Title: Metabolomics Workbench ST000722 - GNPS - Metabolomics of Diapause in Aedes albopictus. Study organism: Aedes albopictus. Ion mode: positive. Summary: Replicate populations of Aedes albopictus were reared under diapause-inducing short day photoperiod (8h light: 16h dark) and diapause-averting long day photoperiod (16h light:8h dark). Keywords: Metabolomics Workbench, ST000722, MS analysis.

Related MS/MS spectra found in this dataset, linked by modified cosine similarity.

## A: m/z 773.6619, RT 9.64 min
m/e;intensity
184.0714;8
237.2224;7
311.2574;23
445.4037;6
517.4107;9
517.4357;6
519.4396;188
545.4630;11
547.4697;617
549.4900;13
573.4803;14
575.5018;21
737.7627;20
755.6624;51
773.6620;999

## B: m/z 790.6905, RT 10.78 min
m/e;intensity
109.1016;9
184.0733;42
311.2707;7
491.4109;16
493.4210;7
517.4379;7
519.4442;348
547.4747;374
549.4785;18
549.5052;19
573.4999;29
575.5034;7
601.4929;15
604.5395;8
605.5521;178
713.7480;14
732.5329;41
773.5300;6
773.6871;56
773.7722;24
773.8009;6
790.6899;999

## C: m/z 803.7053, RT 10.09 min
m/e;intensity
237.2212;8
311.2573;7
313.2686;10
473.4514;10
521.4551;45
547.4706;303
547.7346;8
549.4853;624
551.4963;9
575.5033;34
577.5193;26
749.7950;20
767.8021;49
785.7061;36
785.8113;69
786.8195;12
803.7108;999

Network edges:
A to C: +30.0433, +C2H6
A to B: +17.0286, +H3N

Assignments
A: Peaks explained: 547.4697 C35H63O4+, 519.4396 C33H59O4+. C49H89O6+; most likely C49H88O6 as [M+H]+. No structure assigned. Estimated probability 1.00.
C: Peaks explained: 785.7061 C51H93O5+, 577.5193 C37H69O4+, 575.5033 C37H67O4+, 549.4853 C35H65O4+, 547.4706 C35H63O4+, 521.4551 C33H61O4+. Best ion formula, uncertain: C51H95O6+.
B: Peaks explained: 605.5521 C39H73O4+, 547.4747 C35H63O4+. Level 3: TG 46:3 | C49H88O6 | [M+NH4]+.
